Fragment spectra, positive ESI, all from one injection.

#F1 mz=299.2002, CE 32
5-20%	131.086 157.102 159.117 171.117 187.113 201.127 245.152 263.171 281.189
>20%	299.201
Ion formula C20H27O2+; adduct and structure open. tR 10.5 min.
Annotated peaks: 131.086 C10H11+ (C10H16O2 lost); 157.102 C12H13+ (C8H14O2 lost); 159.117 C12H15+ (C8H12O2 lost); 171.117 C13H15+ (C7H12O2 lost); 201.127 C14H17O+ (C6H10O lost); 281.189 C20H25O+ (H2O lost); 299.201 precursor

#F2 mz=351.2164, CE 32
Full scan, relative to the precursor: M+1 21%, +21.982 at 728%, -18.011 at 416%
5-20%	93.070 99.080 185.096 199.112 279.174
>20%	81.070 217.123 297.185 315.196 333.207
Ion formula C20H31O5+; adduct and structure open. tR 10.5 min.
Annotated peaks: 81.070 C6H9+; 93.070 C7H9+; 99.080 C6H11O+; 185.096 C13H13O+ (C7H18O4 lost); 217.123 C14H17O2+ (C6H14O3 lost); 279.174 C20H23O+ (H8O4 lost); 297.185 C20H25O2+ (3 H2O lost); 315.196 C20H27O3+ (2 H2O lost); 333.207 C20H29O4+ (H2O lost)

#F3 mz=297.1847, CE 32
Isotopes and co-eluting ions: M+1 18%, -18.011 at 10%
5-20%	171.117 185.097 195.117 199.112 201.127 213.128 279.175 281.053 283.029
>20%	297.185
Ion formula C20H25O2+; adduct and structure open. tR 10.5 min.
Annotated peaks: 171.117 C13H15+ (C7H10O2 lost); 185.097 C13H13O+ (C7H12O lost); 195.117 C15H15+ (C5H10O2 lost); 199.112 C14H15O+ (C6H10O lost); 201.127 C14H17O+ (C6H8O lost); 213.128 C15H17O+ (C5H8O lost); 279.175 C20H23O+ (H2O lost); 297.185 precursor

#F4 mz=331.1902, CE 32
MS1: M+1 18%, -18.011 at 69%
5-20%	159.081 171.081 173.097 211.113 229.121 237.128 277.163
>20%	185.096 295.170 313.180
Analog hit: Prostaglandin E2 | CCCCCC(O)C=CC1C(O)CC(=O)C1CC=CCCCC(=O)O | [M+H-2H2O]+ | delta +13.9793 | +O -H2. Ion formula C20H27O4+. The scaffold is a hypothesis. tR 10.5 min.
Annotated peaks: 159.081 C11H11O+ (C9H16O3 lost); 171.081 C12H11O+ (C8H16O3 lost); 173.097 C12H13O+ (C8H14O3 lost); 185.096 C13H13O+ (C7H14O3 lost); 211.113 C15H15O+ (C5H12O3 lost); 295.170 C20H23O2+ (2 H2O lost); 313.180 C20H25O3+ (H2O lost)

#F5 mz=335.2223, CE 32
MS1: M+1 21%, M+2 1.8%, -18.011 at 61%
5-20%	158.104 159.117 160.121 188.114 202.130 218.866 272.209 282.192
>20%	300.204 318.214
Not annotated. tR 10.5 min.

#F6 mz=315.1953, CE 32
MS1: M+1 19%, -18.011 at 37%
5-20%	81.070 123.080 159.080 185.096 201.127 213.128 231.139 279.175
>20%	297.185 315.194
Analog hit: prostaglandin J2 | CCCCCC(O)C=CC1=C(C=CCCCCC(=O)O)CCC1=O | [M+H-H2O]+ | delta -2.0157 | -H2. Ion formula C20H27O3+. Treat the relationship as a lead only. May be an in-source fragment of F2. tR 10.6 min.
Annotated peaks: 81.070 C6H9+; 159.080 C11H11O+ (C9H16O2 lost); 185.096 C13H13O+ (C7H14O2 lost); 201.127 C14H17O+ (C6H10O2 lost); 213.128 C15H17O+ (C5H10O2 lost); 279.175 C20H23O+ (2 H2O lost); 297.185 C20H25O2+ (H2O lost); 315.194 precursor

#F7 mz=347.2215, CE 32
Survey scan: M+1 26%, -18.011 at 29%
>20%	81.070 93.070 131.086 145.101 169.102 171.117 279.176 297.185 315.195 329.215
Ion formula C21H31O4+; adduct and structure open. tR 10.6 min.
Annotated peaks: 81.070 C6H9+; 93.070 C7H9+; 131.086 C10H11+; 145.101 C11H13+; 169.102 C13H13+ (C8H18O4 lost); 171.117 C13H15+ (C8H16O4 lost); 297.185 C20H25O2+ (CH6O2 lost); 315.195 C20H27O3+ (CH4O lost)

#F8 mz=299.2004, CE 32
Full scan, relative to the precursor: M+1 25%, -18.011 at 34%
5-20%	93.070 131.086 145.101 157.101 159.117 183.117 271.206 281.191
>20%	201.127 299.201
Ion formula C20H27O2+; adduct and structure open. tR 10.6 min.
Annotated peaks: 93.070 C7H9+; 131.086 C10H11+ (C10H16O2 lost); 145.101 C11H13+ (C9H14O2 lost); 157.101 C12H13+ (C8H14O2 lost); 159.117 C12H15+ (C8H12O2 lost); 183.117 C14H15+ (C6H12O2 lost); 201.127 C14H17O+ (C6H10O lost); 271.206 C19H27O+ (CO lost); 281.191 C20H25O+ (H2O lost); 299.201 precursor

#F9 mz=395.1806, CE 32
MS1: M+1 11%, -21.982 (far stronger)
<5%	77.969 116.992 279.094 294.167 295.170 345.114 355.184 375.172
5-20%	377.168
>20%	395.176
Unassigned. tR 10.6 min.

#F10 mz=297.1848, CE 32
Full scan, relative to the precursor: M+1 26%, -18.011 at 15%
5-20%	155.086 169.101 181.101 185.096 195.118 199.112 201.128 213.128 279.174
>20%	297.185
Ion formula C20H25O2+; adduct and structure open. tR 10.6 min.
Annotated peaks: 155.086 C12H11+ (C8H14O2 lost); 169.101 C13H13+ (C7H12O2 lost); 181.101 C14H13+ (C6H12O2 lost); 185.096 C13H13O+ (C7H12O lost); 195.118 C15H15+ (C5H10O2 lost); 199.112 C14H15O+ (C6H10O lost); 201.128 C14H17O+ (C6H8O lost); 213.128 C15H17O+ (C5H8O lost); 279.174 C20H23O+ (H2O lost); 297.185 precursor

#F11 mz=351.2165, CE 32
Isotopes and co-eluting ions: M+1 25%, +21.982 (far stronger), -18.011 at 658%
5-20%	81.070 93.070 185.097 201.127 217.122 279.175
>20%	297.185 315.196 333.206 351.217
Ion C20H31O5+, likely [M+H]+ of C20H30O5; structure open. tR 10.6 min.
Annotated peaks: 81.070 C6H9+; 93.070 C7H9+; 185.097 C13H13O+ (C7H18O4 lost); 201.127 C14H17O+ (C6H14O4 lost); 217.122 C14H17O2+ (C6H14O3 lost); 279.175 C20H23O+ (H8O4 lost); 297.185 C20H25O2+ (3 H2O lost); 315.196 C20H27O3+ (2 H2O lost); 333.206 C20H29O4+ (H2O lost); 351.217 precursor

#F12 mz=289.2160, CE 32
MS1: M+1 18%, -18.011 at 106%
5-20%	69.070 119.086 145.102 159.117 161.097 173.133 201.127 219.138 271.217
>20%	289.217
Ion formula C19H29O2+; adduct and structure open. tR 10.6 min.
Annotated peaks: 69.070 C5H9+; 119.086 C9H11+ (C10H18O2 lost); 145.102 C11H13+ (C8H16O2 lost); 159.117 C12H15+ (C7H14O2 lost); 161.097 C11H13O+ (C8H16O lost); 173.133 C13H17+ (C6H12O2 lost); 201.127 C14H17O+ (C5H12O lost); 219.138 C14H19O2+ (C5H10 lost); 289.217 precursor

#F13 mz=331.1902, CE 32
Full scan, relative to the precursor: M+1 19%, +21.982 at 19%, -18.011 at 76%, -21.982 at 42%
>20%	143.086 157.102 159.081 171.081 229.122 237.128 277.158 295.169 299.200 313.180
Ion formula C20H27O4+; adduct and structure open. tR 10.6 min.
Annotated peaks: 143.086 C11H11+ (C9H16O4 lost); 157.102 C12H13+ (C8H14O4 lost); 159.081 C11H11O+ (C9H16O3 lost); 171.081 C12H11O+ (C8H16O3 lost); 229.122 C15H17O2+ (C5H10O2 lost); 237.128 C17H17O+ (C3H10O3 lost); 277.158 C20H21O+ (3 H2O lost); 295.169 C20H23O2+ (2 H2O lost); 313.180 C20H25O3+ (H2O lost)

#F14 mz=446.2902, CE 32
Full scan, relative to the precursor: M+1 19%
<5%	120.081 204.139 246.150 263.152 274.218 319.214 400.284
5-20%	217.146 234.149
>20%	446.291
Ion formula C26H40NO5+; adduct and structure open. tR 10.6 min.
Annotated peaks: 120.081 C8H10N+; 204.139 C13H18NO+; 217.146 C14H19NO+•; 234.149 C14H20NO2+; 263.152 C15H21NO3+•; 319.214 C19H29NO3+•; 400.284 C25H38NO3+ (CH2O2 lost); 446.291 precursor

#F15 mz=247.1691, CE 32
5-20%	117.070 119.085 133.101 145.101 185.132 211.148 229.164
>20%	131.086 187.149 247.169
Ion formula C16H23O2+; adduct and structure open. tR 10.6 min.
Annotated peaks: 117.070 C9H9+ (C7H14O2 lost); 119.085 C9H11+ (C7H12O2 lost); 131.086 C10H11+ (C6H12O2 lost); 133.101 C10H13+ (C6H10O2 lost); 145.101 C11H13+ (C5H10O2 lost); 187.149 C14H19+ (C2H4O2 lost); 211.148 C16H19+ (2 H2O lost); 247.169 precursor

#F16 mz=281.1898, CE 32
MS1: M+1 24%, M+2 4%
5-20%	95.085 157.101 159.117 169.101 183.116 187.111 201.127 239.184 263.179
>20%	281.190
Ion formula C20H25O+; adduct and structure open. tR 10.6 min.
Annotated peaks: 95.085 C7H11+ (C13H14O lost); 157.101 C12H13+ (C8H12O lost); 159.117 C12H15+ (C8H10O lost); 169.101 C13H13+ (C7H12O lost); 183.116 C14H15+ (C6H10O lost); 187.111 C13H15O+ (C7H10 lost); 201.127 C14H17O+ (C6H8 lost); 263.179 C20H23+ (H2O lost); 281.190 precursor

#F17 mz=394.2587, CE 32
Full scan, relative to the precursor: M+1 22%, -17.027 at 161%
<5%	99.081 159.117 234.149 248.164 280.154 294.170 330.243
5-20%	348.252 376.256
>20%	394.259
Ion formula C22H36NO5+; adduct and structure open. tR 10.6 min.
Annotated peaks: 99.081 C6H11O+; 159.117 C12H15+; 234.149 C14H20NO2+ (C8H16O3 lost); 248.164 C15H22NO2+ (C7H14O3 lost); 280.154 C15H22NO4+ (C7H14O lost); 294.170 C16H24NO4+ (C6H12O lost); 330.243 C21H32NO2+ (CH2O2 + H2O lost); 348.252 C21H34NO3+ (CH2O2 lost); 394.259 precursor

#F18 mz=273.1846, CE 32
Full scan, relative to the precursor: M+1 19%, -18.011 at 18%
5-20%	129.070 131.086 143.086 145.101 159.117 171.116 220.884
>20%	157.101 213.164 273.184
Ion formula C18H25O2+; adduct and structure open. tR 10.6 min.
Annotated peaks: 129.070 C10H9+ (C8H16O2 lost); 131.086 C10H11+ (C8H14O2 lost); 143.086 C11H11+ (C7H14O2 lost); 145.101 C11H13+ (C7H12O2 lost); 157.101 C12H13+ (C6H12O2 lost); 159.117 C12H15+ (C6H10O2 lost); 171.116 C13H15+ (C5H10O2 lost); 213.164 C16H21+ (C2H4O2 lost); 273.184 precursor

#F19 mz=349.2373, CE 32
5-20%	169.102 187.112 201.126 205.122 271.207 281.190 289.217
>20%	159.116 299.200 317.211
Ion formula C21H33O4+; adduct and structure open. tR 10.6 min.
Annotated peaks: 169.102 C13H13+ (C8H20O4 lost); 187.112 C13H15O+ (C8H18O3 lost); 205.122 C13H17O2+ (C8H16O2 lost); 281.190 C20H25O+ (CH8O3 lost); 289.217 C19H29O2+ (C2H4O2 lost); 299.200 C20H27O2+ (CH6O2 lost); 317.211 C20H29O3+ (CH4O lost)

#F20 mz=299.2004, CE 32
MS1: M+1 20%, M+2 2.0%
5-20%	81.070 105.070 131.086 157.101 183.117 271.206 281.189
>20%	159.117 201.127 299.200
Ion formula C20H27O2+; adduct and structure open. tR 10.7 min.
Annotated peaks: 81.070 C6H9+; 105.070 C8H9+ (C12H18O2 lost); 131.086 C10H11+ (C10H16O2 lost); 157.101 C12H13+ (C8H14O2 lost); 159.117 C12H15+ (C8H12O2 lost); 183.117 C14H15+ (C6H12O2 lost); 201.127 C14H17O+ (C6H10O lost); 271.206 C19H27O+ (CO lost); 281.189 C20H25O+ (H2O lost); 299.200 precursor

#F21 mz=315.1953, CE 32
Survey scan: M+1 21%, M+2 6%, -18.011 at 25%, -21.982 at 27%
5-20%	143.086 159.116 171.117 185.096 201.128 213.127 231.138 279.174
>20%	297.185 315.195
Ion formula C20H27O3+; adduct and structure open. tR 10.7 min.
Annotated peaks: 143.086 C11H11+ (C9H16O3 lost); 171.117 C13H15+ (C7H12O3 lost); 185.096 C13H13O+ (C7H14O2 lost); 201.128 C14H17O+ (C6H10O2 lost); 213.127 C15H17O+ (C5H10O2 lost); 231.138 C15H19O2+ (C5H8O lost); 279.174 C20H23O+ (2 H2O lost); 297.185 C20H25O2+ (H2O lost); 315.195 precursor

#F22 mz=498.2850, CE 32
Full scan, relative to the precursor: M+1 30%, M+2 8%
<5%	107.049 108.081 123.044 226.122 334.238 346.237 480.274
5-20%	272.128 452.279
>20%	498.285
Ion formula C29H40NO6+; adduct and structure open. tR 10.7 min.
Annotated peaks: 107.049 C7H7O+; 108.081 C7H10N+; 123.044 C7H7O2+; 226.122 C15H16NO+; 272.128 C16H18NO3+; 334.238 C20H32NO3+ (C9H8O3 lost); 346.237 C21H32NO3+ (C8H8O3 lost); 452.279 C28H38NO4+ (CH2O2 lost); 480.274 C29H38NO5+ (H2O lost); 498.285 precursor

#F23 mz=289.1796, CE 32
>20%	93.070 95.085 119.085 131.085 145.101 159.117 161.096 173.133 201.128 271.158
Ion formula C18H25O3+; adduct and structure open. tR 10.7 min.
Candidates for C18H24O3 [M+H]+, with the chance of each: CCC1OC(=O)CCCCC=CCC#CC2C1CC1OC12 (11%); CCC=CCC1C(=O)C=CC1C=C=CCCCCC(=O)O (3%); none of these (86%)
Annotated peaks: 93.070 C7H9+ (C11H16O3 lost); 95.085 C7H11+ (C11H14O3 lost); 119.085 C9H11+ (C9H14O3 lost); 131.085 C10H11+ (C8H14O3 lost); 145.101 C11H13+ (C7H12O3 lost); 159.117 C12H15+ (C6H10O3 lost); 161.096 C11H13O+ (C7H12O2 lost); 173.133 C13H17+ (C5H8O3 lost); 201.128 C14H17O+ (C4H8O2 lost)

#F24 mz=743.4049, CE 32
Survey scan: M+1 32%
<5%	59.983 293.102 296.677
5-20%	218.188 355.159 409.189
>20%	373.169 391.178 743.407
Unassigned. tR 10.7 min.

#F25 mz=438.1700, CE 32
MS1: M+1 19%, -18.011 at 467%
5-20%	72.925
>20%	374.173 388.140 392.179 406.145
Unknown. tR 10.7 min.

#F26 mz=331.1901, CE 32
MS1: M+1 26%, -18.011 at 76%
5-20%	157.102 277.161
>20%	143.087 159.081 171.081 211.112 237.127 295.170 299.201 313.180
Ion formula C20H27O4+; adduct and structure open. tR 10.7 min.
Annotated peaks: 157.102 C12H13+ (C8H14O4 lost); 159.081 C11H11O+ (C9H16O3 lost); 171.081 C12H11O+ (C8H16O3 lost); 211.112 C15H15O+ (C5H12O3 lost); 237.127 C17H17O+ (C3H10O3 lost); 295.170 C20H23O2+ (2 H2O lost); 313.180 C20H25O3+ (H2O lost)

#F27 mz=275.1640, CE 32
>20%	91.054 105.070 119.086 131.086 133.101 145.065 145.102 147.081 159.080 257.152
Ion formula C17H23O3+; adduct and structure open. tR 10.7 min.
Annotated peaks: 91.054 C7H7+ (C10H16O3 lost); 105.070 C8H9+ (C9H14O3 lost); 119.086 C9H11+ (C8H12O3 lost); 131.086 C10H11+ (C7H12O3 lost); 133.101 C10H13+ (C7H10O3 lost); 145.065 C10H9O+ (C7H14O2 lost); 145.102 C11H13+ (C6H10O3 lost); 147.081 C10H11O+ (C7H12O2 lost); 159.080 C11H11O+ (C6H12O2 lost)

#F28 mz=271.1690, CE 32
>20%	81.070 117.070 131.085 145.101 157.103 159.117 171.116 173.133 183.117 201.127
Ion formula C18H23O2+; adduct and structure open. tR 10.7 min.
Annotated peaks: 81.070 C6H9+ (C12H14O2 lost); 117.070 C9H9+ (C9H14O2 lost); 131.085 C10H11+ (C8H12O2 lost); 145.101 C11H13+ (C7H10O2 lost); 159.117 C12H15+ (C6H8O2 lost); 173.133 C13H17+ (C5H6O2 lost); 183.117 C14H15+ (C4H8O2 lost); 201.127 C14H17O+ (C4H6O lost)

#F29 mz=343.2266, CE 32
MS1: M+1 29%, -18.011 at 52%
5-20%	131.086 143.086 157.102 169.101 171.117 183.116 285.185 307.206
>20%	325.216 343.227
Ion formula C22H31O3+; adduct and structure open. tR 10.7 min.
Annotated peaks: 131.086 C10H11+; 143.086 C11H11+; 157.102 C12H13+ (C10H18O3 lost); 169.101 C13H13+ (C9H18O3 lost); 171.117 C13H15+ (C9H16O3 lost); 183.116 C14H15+ (C8H16O3 lost); 285.185 C19H25O2+ (C3H6O lost); 307.206 C22H27O+ (2 H2O lost); 325.216 C22H29O2+ (H2O lost); 343.227 precursor

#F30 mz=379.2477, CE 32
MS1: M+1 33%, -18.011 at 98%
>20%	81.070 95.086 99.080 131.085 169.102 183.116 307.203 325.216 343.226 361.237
Ion formula C22H35O5+; adduct and structure open. tR 10.7 min.
Annotated peaks: 81.070 C6H9+; 95.086 C7H11+; 99.080 C6H11O+; 131.085 C10H11+; 169.102 C13H13+; 183.116 C14H15+ (C8H20O5 lost); 325.216 C22H29O2+ (3 H2O lost); 343.226 C22H31O3+ (2 H2O lost); 361.237 C22H33O4+ (H2O lost)

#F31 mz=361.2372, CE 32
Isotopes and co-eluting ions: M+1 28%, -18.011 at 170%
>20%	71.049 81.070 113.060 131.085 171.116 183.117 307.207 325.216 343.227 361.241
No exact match. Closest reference: Alfaxalone, CC(=O)C1CCC2C3CCC4CC(O)CCC4(C)C3C(=O)CC12C ([M+H]+ 333.2424), shifted by +27.9949 (+CO). Formula C22H32O4, [M+H]+. The formula is firmer than the structure. May be an in-source fragment of F30. tR 10.7 min.
Annotated peaks: 71.049 C4H7O+; 81.070 C6H9+; 113.060 C6H9O2+; 131.085 C10H11+; 183.117 C14H15+ (C8H18O4 lost); 307.207 C22H27O+ (3 H2O lost); 325.216 C22H29O2+ (2 H2O lost); 343.227 C22H31O3+ (H2O lost); 361.241 precursor

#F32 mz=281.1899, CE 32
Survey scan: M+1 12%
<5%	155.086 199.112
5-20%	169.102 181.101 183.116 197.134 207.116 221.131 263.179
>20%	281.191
Ion formula C20H25O+; adduct and structure open. tR 10.7 min.
Annotated peaks: 155.086 C12H11+ (C8H14O lost); 169.102 C13H13+ (C7H12O lost); 181.101 C14H13+ (C6H12O lost); 183.116 C14H15+ (C6H10O lost); 199.112 C14H15O+ (C6H10 lost); 263.179 C20H23+ (H2O lost); 281.191 precursor

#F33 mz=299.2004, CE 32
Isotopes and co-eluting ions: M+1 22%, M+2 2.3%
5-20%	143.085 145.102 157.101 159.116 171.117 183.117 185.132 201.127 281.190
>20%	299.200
Ion formula C20H27O2+; adduct and structure open. tR 10.7 min.
Annotated peaks: 143.085 C11H11+ (C9H16O2 lost); 145.102 C11H13+ (C9H14O2 lost); 157.101 C12H13+ (C8H14O2 lost); 159.116 C12H15+ (C8H12O2 lost); 171.117 C13H15+ (C7H12O2 lost); 183.117 C14H15+ (C6H12O2 lost); 185.132 C14H17+ (C6H10O2 lost); 201.127 C14H17O+ (C6H10O lost); 281.190 C20H25O+ (H2O lost); 299.200 precursor

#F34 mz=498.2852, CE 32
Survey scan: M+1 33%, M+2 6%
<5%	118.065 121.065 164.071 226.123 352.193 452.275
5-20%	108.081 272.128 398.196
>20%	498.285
Ion formula C29H40NO6+; adduct and structure open. tR 10.7 min.
Annotated peaks: 108.081 C7H10N+; 118.065 C8H8N+; 121.065 C8H9O+; 164.071 C9H10NO2+; 226.123 C15H16NO+; 272.128 C16H18NO3+; 398.196 C23H28NO5+ (C6H12O lost); 498.285 precursor

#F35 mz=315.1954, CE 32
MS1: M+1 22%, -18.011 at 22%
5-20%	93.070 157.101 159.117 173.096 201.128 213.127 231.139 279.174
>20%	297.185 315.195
Ion formula C20H27O3+; adduct and structure open. tR 10.7 min.
Annotated peaks: 93.070 C7H9+; 157.101 C12H13+ (C8H14O3 lost); 159.117 C12H15+ (C8H12O3 lost); 173.096 C12H13O+ (C8H14O2 lost); 201.128 C14H17O+ (C6H10O2 lost); 213.127 C15H17O+ (C5H10O2 lost); 231.139 C15H19O2+ (C5H8O lost); 279.174 C20H23O+ (2 H2O lost); 297.185 C20H25O2+ (H2O lost); 315.195 precursor

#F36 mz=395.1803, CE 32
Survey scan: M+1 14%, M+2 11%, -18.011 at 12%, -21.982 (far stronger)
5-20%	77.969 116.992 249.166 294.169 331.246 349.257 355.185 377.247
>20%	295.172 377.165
Not annotated. tR 10.7 min.

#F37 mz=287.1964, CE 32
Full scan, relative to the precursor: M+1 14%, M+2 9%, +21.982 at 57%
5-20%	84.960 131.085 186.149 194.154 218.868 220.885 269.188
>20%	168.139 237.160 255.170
No annotation. tR 10.7 min.

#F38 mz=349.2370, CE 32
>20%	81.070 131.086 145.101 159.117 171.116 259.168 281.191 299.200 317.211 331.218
Ion formula C21H33O4+; adduct and structure open. tR 10.7 min.
Annotated peaks: 81.070 C6H9+; 131.086 C10H11+; 145.101 C11H13+; 159.117 C12H15+ (C9H18O4 lost); 171.116 C13H15+ (C8H18O4 lost); 281.191 C20H25O+ (CH8O3 lost); 299.200 C20H27O2+ (CH6O2 lost); 317.211 C20H29O3+ (CH4O lost)

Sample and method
Instrument: Thermo Q Exactive HF-X Orbitrap
Preparation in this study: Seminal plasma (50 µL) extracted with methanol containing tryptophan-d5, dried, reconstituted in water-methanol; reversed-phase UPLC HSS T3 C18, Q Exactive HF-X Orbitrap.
Run details: run type: pooled QC; material: Seminal plasma; chromatography: Reversed phase; Acquity UPLC HSS T3 C18 (100 x 2.1mm, 1.8um)
Dataset: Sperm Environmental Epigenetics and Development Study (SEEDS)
